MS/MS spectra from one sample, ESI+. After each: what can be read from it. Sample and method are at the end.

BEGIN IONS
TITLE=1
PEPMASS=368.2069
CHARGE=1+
190.159 536 C13H20N+
199.148 420 C15H19+
227.143 451 C16H19O+
245.154 885 C16H21O2+
259.170 362 C17H23O2+
273.149 436 C17H21O3+ (C2H9NO3 lost)
287.164 525 C18H23O3+ (CH7NO3 lost)
305.138 332 C17H21O5+ (C2H9NO lost)
305.175 684 C18H25O4+ (CH5NO2 lost)
315.159 424 C19H23O4+ (2 H2O + NH3 lost)
333.133 408
333.170 999 C19H25O5+ (H2O + NH3 lost)
351.143 421
351.180 743 C19H27O6+ (NH3 lost)
END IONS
The ion is C19H30NO6+. It comes off at 388 s.

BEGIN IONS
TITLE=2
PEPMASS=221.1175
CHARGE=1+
85.029 184 C4H5O2+
95.086 230 C7H11+
121.065 173 C8H9O+
133.101 147 C10H13+ (C3H4O3 lost)
137.060 118 C8H9O2+ (C5H8O lost)
137.096 999 C9H13O+ (C4H4O2 lost)
147.117 117 C11H15+ (C2H2O3 lost)
161.096 199 C11H13O+ (C2H4O2 lost)
163.075 448 C10H11O2+ (C3H6O lost)
175.112 250 C12H15O+ (CH2O2 lost)
179.107 375 C11H15O2+ (C2H2O lost)
193.122 441 C12H17O2+ (CO lost)
203.106 162
221.117 706 C13H17O3+ (precursor)
END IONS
The ion is C13H17O3+. It comes off at 368 s.

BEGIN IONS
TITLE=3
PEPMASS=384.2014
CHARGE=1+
117.091 999 C6H13O2+
149.096 169 C10H13O+
175.133 400 C9H19O3+
257.154 147 C17H21O2+
285.148 176 C18H21O3+ (CH9NO4 lost)
303.159 386 C18H23O4+ (CH7NO3 lost)
307.154 133 C17H23O5+ (C2H7NO2 lost)
321.170 253 C18H25O5+ (CH5NO2 lost)
331.154 366 C19H23O5+ (2 H2O + NH3 lost)
349.127 162
349.165 640 C19H25O6+ (H2O + NH3 lost)
367.137 143
367.175 340 C19H27O7+ (NH3 lost)
367.269 224
END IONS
Ion C19H30NO7+, likely [M+NH4]+ of C19H26O7; structure open. It comes off at 374 s.

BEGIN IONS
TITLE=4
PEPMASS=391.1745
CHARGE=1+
93.070 227 C7H9+
105.070 135 C8H9+
121.101 137
131.086 201 C10H11+
143.086 143 C11H11+
145.101 130 C11H13+
149.023 847 C8H5O3+
159.117 136 C12H15+
187.112 160 C13H15O+
281.153 122 C19H21O2+
327.159 228 C20H23O4+ (CH2O2 + H2O lost)
345.170 145 C20H25O5+ (CH2O2 lost)
373.164 309 C21H25O6+ (H2O lost)
391.173 999 C21H27O7+ (precursor)
END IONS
Tentative composition C21H27O7+. It comes off at 371 s.

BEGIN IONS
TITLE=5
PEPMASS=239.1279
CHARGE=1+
85.029 819 C4H5O2+
95.086 434 C7H11+
97.065 339 C6H9O+
107.085 442 C8H11+
125.096 999 C8H13O+
137.096 819 C9H13O+
139.075 354 C8H11O2+
161.096 448 C11H13O+ (C2H6O3 lost)
163.075 363 C10H11O2+ (C3H8O2 lost)
179.107 688 C11H15O2+ (C2H4O2 lost)
197.117 334 C11H17O3+ (C2H2O lost)
203.107 347 C13H15O2+ (2 H2O lost)
221.117 846 C13H17O3+ (H2O lost)
239.128 706 C13H19O4+ (precursor)
END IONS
Ion C13H19O4+, likely [M+H]+ of C13H18O4; structure open. It comes off at 380 s.

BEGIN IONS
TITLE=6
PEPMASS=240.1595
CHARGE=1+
83.049 130 C5H7O+
93.070 105 C7H9+
95.086 94 C7H11+
111.080 193 C7H11O+
113.060 80 C6H9O2+
121.065 97 C8H9O+
123.080 144
139.075 259 C8H11O2+
149.060 212
167.070 116 C9H11O3+ (C4H11N lost)
177.127 176 C12H17O+ (CH5NO2 lost)
205.122 430 C13H17O2+ (H2O + NH3 lost)
223.133 999 C13H19O3+ (NH3 lost)
240.158 256 C13H22NO3+ (precursor)
END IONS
The ion is C13H22NO3+. It comes off at 383 s.

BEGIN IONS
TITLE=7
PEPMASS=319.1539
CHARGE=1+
171.117 70 C13H15+
185.132 68 C14H17+
199.112 68 C14H15O+
205.084 77
213.127 91 C15H17O+
227.143 81 C16H19O+ (C2H4O4 lost)
231.137 63 C15H19O2+ (C3H4O3 lost)
255.139 124 C17H19O2+ (CH2O2 + H2O lost)
259.133 103 C16H19O3+ (C2H4O2 lost)
273.149 167 C17H21O3+ (CH2O2 lost)
283.133 79 C18H19O3+ (2 H2O lost)
301.144 203 C18H21O4+ (H2O lost)
301.180 83
319.153 999 C18H23O5+ (precursor)
END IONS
The ion is C18H23O5+. It comes off at 365 s.

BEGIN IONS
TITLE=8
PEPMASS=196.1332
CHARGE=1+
150.091 101 C9H12NO+ (C2H6O lost)
178.123 999 C11H16NO+ (H2O lost)
196.133 862 C11H18NO2+ (precursor)
END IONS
The ion is C11H18NO2+. It comes off at 362 s.

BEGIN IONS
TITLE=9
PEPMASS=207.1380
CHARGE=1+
83.049 112 C5H7O+
95.086 102 C7H11+
105.070 75 C8H9+
119.086 95 C9H11+ (C4H8O2 lost)
121.101 78
123.080 999
147.117 99 C11H15+ (C2H4O2 lost)
149.096 123 C10H13O+ (C3H6O lost)
161.096 101 C11H13O+ (C2H6O lost)
161.133 94 C12H17+ (CH2O2 lost)
165.127 99 C11H17O+ (C2H2O lost)
171.117 110 C13H15+ (2 H2O lost)
189.127 290 C13H17O+ (H2O lost)
207.138 646 C13H19O2+ (precursor)
END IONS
The ion is C13H19O2+. It comes off at 371 s.
Candidates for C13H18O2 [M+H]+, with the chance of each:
- 4-Oxo-b-ionone, CC(=O)C=CC1=C(C)C(=O)CCC1(C)C 5%
- 3,5,5-trimethyl-4-[(E)-3-oxobut-1-enyl]cyclohex-2-en-1-one, CC(=O)C=CC1C(C)=CC(=O)CC1(C)C 5%
- CC1=CCC2(O1)C(C)=CC(=O)CC2(C)C 5%
- not listed 85%

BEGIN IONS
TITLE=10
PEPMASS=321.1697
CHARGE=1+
119.085 150 C9H11+
171.117 170 C13H15+
173.132 142 C13H17+
201.127 142 C14H17O+
215.143 159 C15H19O+
243.138 206 C16H19O2+ (C2H6O3 lost)
257.154 365 C17H21O2+ (CH2O2 + H2O lost)
261.148 162 C16H21O3+ (C2H4O2 lost)
275.128 175 C16H19O4+ (C2H6O lost)
275.164 322 C17H23O3+ (CH2O2 lost)
285.149 262 C18H21O3+ (2 H2O lost)
303.122 236
303.159 539 C18H23O4+ (H2O lost)
321.169 999 C18H25O5+ (precursor)
END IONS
The ion is C18H25O5+. It comes off at 373 s.

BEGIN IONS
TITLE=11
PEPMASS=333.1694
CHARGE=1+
157.101 101 C12H13+
171.117 111 C13H15+
213.128 101 C15H17O+
227.107 90 C15H15O2+
227.143 93 C16H19O+
255.139 87 C17H19O2+ (C2H6O3 lost)
269.154 194 C18H21O2+ (CH2O2 + H2O lost)
273.149 88 C17H21O3+ (C2H4O2 lost)
287.127 117 C17H19O4+ (C2H6O lost)
287.164 200 C18H23O3+ (CH2O2 lost)
297.148 141 C19H21O3+ (2 H2O lost)
315.122 110
315.159 333 C19H23O4+ (H2O lost)
333.169 999 C19H25O5+ (precursor)
END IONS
The ion is C19H25O5+. It comes off at 388 s.

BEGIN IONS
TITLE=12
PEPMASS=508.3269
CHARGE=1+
93.070 32 C7H9+
110.096 508 C7H12N+
416.317 43 C26H42NO3+ (C2H4O4 lost)
434.327 116 C26H44NO4+ (C2H2O3 lost)
472.306 134 C28H42NO5+ (2 H2O lost)
490.316 532 C28H44NO6+ (H2O lost)
508.327 999 C28H46NO7+ (precursor)
END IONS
The ion is C28H46NO7+. It comes off at 378 s.

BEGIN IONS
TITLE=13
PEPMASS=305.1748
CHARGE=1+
157.101 44 C12H13+
159.117 47 C12H15+
171.117 43 C13H15+
185.132 43 C14H17+
201.127 41 C14H17O+
221.117 367 C13H17O3+ (C5H8O lost)
227.143 52 C16H19O+ (C2H6O3 lost)
241.123 46 C16H17O2+ (C2H8O2 lost)
259.133 67 C16H19O3+ (C2H6O lost)
259.169 47 C17H23O2+ (CH2O2 lost)
269.153 54 C18H21O2+ (2 H2O lost)
287.128 76
287.164 122 C18H23O3+ (H2O lost)
305.175 999 C18H25O4+ (precursor)
END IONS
The ion is C18H25O4+. It comes off at 370 s.

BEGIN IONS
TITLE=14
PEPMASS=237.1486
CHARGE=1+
93.070 47 C7H9+
109.065 39 C7H9O+
121.065 51 C8H9O+
131.086 45 C10H11+
133.101 40 C10H13+
135.080 58 C9H11O+
137.060 51 C8H9O2+
159.117 284 C12H15+ (C2H6O3 lost)
163.075 93 C10H11O2+ (C4H10O lost)
173.133 39 C13H17+ (CH2O2 + H2O lost)
177.127 102 C12H17O+ (C2H4O2 lost)
181.086 151 C10H13O3+ (C4H8 lost)
219.138 112 C14H19O2+ (H2O lost)
237.149 999 C14H21O3+ (precursor)
END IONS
Ion C14H21O3+, likely [M+H]+ of C14H20O3; structure open. It comes off at 370 s.

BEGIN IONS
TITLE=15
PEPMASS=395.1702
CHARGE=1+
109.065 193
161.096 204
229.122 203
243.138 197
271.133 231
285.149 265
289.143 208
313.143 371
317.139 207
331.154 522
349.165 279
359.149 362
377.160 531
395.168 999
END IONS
Unassigned. It comes off at 367 s.

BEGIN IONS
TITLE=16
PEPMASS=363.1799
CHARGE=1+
253.158 115 C18H21O+
257.153 131 C17H21O2+
271.169 237 C18H23O2+ (C2H4O4 lost)
281.154 159 C19H21O2+ (CH6O4 lost)
285.149 123 C18H21O3+ (C2H6O3 lost)
289.180 142 C18H25O3+ (C2H2O3 lost)
299.128 107 C18H19O4+ (C2H8O2 lost)
299.164 326 C19H23O3+ (CH2O2 + H2O lost)
303.159 109 C18H23O4+ (C2H4O2 lost)
317.175 253 C19H25O4+ (CH2O2 lost)
327.159 208 C20H23O4+ (2 H2O lost)
345.132 166
345.170 393 C20H25O5+ (H2O lost)
363.179 999 C20H27O6+ (precursor)
END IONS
Ion C20H27O6+, likely [M+H]+ of C20H26O6; structure open. It comes off at 376 s.

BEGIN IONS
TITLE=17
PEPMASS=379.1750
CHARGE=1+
157.101 56 C12H13+
255.138 63 C17H19O2+
269.154 81 C18H21O2+
273.149 69 C17H21O3+
287.164 62 C18H23O3+ (C2H4O4 lost)
297.149 87 C19H21O3+ (CH6O4 lost)
301.144 61 C18H21O4+ (C2H6O3 lost)
315.159 139 C19H23O4+ (CH2O2 + H2O lost)
319.154 64 C18H23O5+ (C2H4O2 lost)
333.170 92 C19H25O5+ (CH2O2 lost)
343.154 119 C20H23O5+ (2 H2O lost)
361.164 217 C20H25O6+ (H2O lost)
362.165 60
379.173 999 C20H27O7+ (precursor)
END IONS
Ion C20H27O7+, likely [M+H]+ of C20H26O7; structure open. It comes off at 383 s.

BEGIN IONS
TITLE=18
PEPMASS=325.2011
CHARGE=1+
97.065 101 C6H9O+
99.044 999 C5H7O2+
113.096 103 C7H13O+
121.065 143 C8H9O+
133.101 179 C10H13+
137.096 388 C9H13O+
155.070 129 C8H11O3+
155.107 239 C9H15O2+
161.096 204 C11H13O+
173.133 103 C13H17+
179.107 228 C11H15O2+
191.143 121 C13H19O+
289.180 150 C18H25O3+ (2 H2O lost)
307.190 461 C18H27O4+ (H2O lost)
END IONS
The ion is C18H29O5+. It comes off at 363 s.

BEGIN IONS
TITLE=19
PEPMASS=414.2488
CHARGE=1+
95.049 323 C6H7O+
95.086 205 C7H11+
97.065 377 C6H9O+
125.060 312 C7H9O2+
137.096 192 C9H13O+
156.138 407 C9H18NO+
165.091 708 C10H13O2+
196.170 257 C12H22NO+
201.076 674 C9H13O5+
241.107 474 C12H17O5+
259.117 433 C12H19O6+
379.175 225
396.238 427 C21H34NO6+ (H2O lost)
414.250 999 C21H36NO7+ (precursor)
END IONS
The ion is C21H36NO7+. It comes off at 387 s.

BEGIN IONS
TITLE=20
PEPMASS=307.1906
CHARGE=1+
99.044 999 C5H7O2+
109.065 408 C7H9O+
119.086 330 C9H11+
137.096 389 C9H13O+
159.117 348 C12H15+
161.096 421 C11H13O+
173.133 431 C13H17+
187.112 314 C13H15O+
201.127 413 C14H17O+
243.138 557 C16H19O2+ (C2H8O2 lost)
261.149 533 C16H21O3+ (C2H6O lost)
289.143 689
289.180 362 C18H25O3+ (H2O lost)
307.190 509 C18H27O4+ (precursor)
END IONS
The ion is C18H27O4+. It comes off at 364 s.

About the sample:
Source given for the study: environmental samples
Mass spectrometer: Q Exactive
This injection: material: seawater dissolved organic matter extract; setting: dark incubation experiment; extract: PPL solid-phase extraction, methanol eluate
Title: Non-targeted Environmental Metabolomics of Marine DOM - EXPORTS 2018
